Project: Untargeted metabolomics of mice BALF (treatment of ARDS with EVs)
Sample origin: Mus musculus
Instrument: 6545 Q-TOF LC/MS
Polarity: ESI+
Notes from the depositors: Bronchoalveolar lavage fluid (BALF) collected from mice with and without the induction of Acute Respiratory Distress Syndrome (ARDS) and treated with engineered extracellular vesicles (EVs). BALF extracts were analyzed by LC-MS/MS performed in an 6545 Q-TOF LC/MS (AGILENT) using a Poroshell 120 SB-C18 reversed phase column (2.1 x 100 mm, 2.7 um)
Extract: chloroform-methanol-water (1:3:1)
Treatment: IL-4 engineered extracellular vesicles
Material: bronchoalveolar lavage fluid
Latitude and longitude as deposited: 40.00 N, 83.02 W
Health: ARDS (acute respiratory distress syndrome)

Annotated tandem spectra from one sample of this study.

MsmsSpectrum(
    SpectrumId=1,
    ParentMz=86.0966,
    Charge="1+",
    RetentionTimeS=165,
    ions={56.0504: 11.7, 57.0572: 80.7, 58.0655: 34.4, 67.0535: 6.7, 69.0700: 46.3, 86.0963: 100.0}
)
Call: The ion is C5H12N+. Estimated probability 0.95.
Annotated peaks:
  56.0504 = C3H6N+ (C2H6 lost)
  58.0655 = C3H8N+ (C2H4 lost)
  69.0700 = C5H9+ (NH3 lost)
  86.0963 = C5H12N+ (precursor)

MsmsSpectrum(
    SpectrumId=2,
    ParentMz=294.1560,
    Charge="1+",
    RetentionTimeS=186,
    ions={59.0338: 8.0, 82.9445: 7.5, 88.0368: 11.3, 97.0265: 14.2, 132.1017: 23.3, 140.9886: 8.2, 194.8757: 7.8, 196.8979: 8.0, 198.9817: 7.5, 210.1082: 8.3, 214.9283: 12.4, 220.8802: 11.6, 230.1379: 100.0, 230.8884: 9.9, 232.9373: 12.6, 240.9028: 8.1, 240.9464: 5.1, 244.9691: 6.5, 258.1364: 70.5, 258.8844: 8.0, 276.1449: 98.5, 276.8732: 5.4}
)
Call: C12H24NO7+; most likely C12H23NO7 as [M+H]+. No structure assigned. Estimated probability 0.91.
Annotated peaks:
  132.1017 = C6H14NO2+
  230.1379 = C11H20NO4+ (CH2O2 + H2O lost)
  276.1449 = C12H22NO6+ (H2O lost)

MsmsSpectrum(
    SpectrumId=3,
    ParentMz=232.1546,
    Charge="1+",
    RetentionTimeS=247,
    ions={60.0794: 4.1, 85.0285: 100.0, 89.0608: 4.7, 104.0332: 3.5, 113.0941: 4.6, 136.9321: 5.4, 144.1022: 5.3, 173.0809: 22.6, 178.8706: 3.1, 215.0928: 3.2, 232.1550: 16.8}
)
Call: [M+H]+ of CAR 4:0, C11H21NO4 (rule-based lipid annotation).
Annotated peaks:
  85.0285 = C4H5O2+
  89.0608 = C4H9O2+
  144.1022 = C7H14NO2+ (C4H8O2 lost)
  173.0809 = C8H13O4+ (C3H9N lost)
  232.1550 = C11H22NO4+ (precursor)

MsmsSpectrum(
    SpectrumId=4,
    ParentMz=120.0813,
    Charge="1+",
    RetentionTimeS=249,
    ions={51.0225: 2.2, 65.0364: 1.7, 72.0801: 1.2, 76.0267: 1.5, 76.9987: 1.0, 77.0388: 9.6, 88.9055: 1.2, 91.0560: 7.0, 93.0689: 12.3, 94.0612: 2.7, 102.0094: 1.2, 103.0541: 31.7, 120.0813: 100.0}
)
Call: The ion is C8H10N+. Estimated probability 1.00.
Annotated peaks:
  51.0225 = C4H3+ (C4H7N lost)
  77.0388 = C6H5+ (C2H5N lost)
  93.0689 = C7H9+ (HCN lost)
  103.0541 = C8H7+ (NH3 lost)
  120.0813 = C8H10N+ (precursor)

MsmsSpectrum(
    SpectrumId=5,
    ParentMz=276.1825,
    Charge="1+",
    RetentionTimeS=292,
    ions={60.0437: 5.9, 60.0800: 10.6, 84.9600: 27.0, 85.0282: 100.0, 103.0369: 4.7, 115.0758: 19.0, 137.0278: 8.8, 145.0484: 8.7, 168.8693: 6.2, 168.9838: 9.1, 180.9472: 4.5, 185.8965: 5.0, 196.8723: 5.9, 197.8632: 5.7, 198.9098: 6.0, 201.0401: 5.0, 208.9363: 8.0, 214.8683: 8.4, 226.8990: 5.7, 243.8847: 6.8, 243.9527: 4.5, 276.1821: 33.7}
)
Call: Level 3: CAR 6:0;O | C13H25NO5 | [M+H]+. Only the carbons, unsaturation and extra oxygens of the chain are known.
Annotated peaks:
  60.0437 = C2H6NO+
  60.0800 = C3H10N+
  85.0282 = C4H5O2+
  115.0758 = C6H11O2+
  276.1821 = C13H26NO5+ (precursor)

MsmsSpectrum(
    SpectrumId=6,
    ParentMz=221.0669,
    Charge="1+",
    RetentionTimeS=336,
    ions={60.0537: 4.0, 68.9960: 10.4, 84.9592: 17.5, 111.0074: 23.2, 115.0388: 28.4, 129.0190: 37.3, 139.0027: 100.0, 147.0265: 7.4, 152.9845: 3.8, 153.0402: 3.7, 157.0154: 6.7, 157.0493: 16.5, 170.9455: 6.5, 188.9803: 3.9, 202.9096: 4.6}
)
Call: C8H13O7+; most likely C8H12O7 as [M+H]+. No structure assigned. Class: Carboxylic acids and derivatives. Estimated probability 0.95.
Annotated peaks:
  111.0074 = C5H3O3+
  115.0388 = C5H7O3+
  129.0190 = C5H5O4+ (C3H8O3 lost)
  157.0493 = C7H9O4+ (CH2O2 + H2O lost)
Possible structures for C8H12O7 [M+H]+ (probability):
  2-(2-ethoxy-2-oxoethyl)-2-hydroxybutanedioic acid, CCOC(=O)CC(O)(CC(=O)O)C(=O)O, p=40%
  Citronensauredimethylester, COC(=O)CC(O)(CC(=O)OC)C(=O)O, p=4%
  3-ethoxycarbonyl-3-hydroxypentanedioic acid, CCOC(=O)C(O)(CC(=O)O)CC(=O)O, p=3%
  other, p=53%

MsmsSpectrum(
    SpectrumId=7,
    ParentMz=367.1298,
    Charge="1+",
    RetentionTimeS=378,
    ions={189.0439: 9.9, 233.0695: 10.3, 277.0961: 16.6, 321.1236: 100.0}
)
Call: Formula only (level 4): C20H18N2O5, [M+H]+.
Annotated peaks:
  233.0695 = C15H9N2O+
  277.0961 = C17H13N2O2+ (C3H6O3 lost)
  321.1236 = C19H17N2O3+ (CH2O2 lost)

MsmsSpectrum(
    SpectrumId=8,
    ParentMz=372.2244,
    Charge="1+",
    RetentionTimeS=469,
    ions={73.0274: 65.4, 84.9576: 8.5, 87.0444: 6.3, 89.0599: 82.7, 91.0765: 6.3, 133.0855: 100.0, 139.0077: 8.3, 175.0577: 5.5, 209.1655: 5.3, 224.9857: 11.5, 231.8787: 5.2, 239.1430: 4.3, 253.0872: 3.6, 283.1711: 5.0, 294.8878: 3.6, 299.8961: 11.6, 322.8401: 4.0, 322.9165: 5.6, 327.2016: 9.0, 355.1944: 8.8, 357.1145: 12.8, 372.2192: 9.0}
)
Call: C15H34NO9+; most likely C15H30O9 as [M+NH4]+. No structure assigned. Estimated probability 0.93.
Annotated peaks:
  73.0274 = C3H5O2+
  87.0444 = C4H7O2+
  89.0599 = C4H9O2+
  91.0765 = C4H11O2+
  133.0855 = C6H13O3+
  327.2016 = C14H31O8+ (CH3NO lost)
  355.1944 = C15H31O9+ (NH3 lost)
  372.2192 = C15H34NO9+ (precursor)
Possible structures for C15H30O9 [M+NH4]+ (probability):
  O=COCCOCCOCCOCCOCCOCCOCCO (in silico), p=22%
  O=C(O)CCOCCOCCOCCOCCOCCOCCO, p=5%
  other, p=73%

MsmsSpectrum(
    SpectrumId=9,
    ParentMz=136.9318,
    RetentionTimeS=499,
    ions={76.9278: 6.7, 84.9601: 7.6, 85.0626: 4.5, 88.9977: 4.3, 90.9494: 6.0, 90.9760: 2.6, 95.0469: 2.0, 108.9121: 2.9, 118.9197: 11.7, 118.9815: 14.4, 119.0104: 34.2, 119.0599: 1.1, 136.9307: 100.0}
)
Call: Not annotated.

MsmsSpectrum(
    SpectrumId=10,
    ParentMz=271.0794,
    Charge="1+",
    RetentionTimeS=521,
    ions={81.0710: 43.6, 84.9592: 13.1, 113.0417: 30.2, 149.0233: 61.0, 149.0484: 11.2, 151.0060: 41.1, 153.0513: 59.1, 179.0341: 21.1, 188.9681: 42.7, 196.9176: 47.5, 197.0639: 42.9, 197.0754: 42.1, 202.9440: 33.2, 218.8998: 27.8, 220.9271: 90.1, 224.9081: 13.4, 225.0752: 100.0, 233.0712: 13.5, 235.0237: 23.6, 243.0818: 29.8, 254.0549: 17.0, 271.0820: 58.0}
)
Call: Not annotated.

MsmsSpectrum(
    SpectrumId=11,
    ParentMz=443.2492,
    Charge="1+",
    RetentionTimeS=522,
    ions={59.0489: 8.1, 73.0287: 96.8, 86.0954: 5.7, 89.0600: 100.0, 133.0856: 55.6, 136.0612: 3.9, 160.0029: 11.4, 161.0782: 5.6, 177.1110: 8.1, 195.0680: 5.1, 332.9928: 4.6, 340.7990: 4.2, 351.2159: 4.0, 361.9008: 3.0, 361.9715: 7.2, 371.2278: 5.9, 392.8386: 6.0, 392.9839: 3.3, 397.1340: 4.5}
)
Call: The ion is C19H39O11+. This ion alone may not settle the call. Estimated probability 0.91.
Annotated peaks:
  59.0489 = C3H7O+
  73.0287 = C3H5O2+
  89.0600 = C4H9O2+
  133.0856 = C6H13O3+
  371.2278 = C16H35O9+ (C3H4O2 lost)

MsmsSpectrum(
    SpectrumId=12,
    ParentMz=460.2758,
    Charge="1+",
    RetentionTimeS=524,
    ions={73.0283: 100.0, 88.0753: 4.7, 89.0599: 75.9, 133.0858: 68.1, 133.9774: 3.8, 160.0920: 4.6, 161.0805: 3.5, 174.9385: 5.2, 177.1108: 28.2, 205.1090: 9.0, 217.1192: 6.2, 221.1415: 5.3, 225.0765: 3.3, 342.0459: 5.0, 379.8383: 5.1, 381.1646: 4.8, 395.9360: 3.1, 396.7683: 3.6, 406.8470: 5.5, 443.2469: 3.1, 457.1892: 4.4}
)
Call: C19H42NO11+; most likely C19H38O11 as [M+NH4]+. No structure assigned. Estimated probability 0.93.
Annotated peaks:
  73.0283 = C3H5O2+
  89.0599 = C4H9O2+
  133.0858 = C6H13O3+
Possible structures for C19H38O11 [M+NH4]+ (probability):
  O=COCCOCCOCCOCCOCCOCCOCCOCCOCCO (in silico), p=21%
  other, p=79%
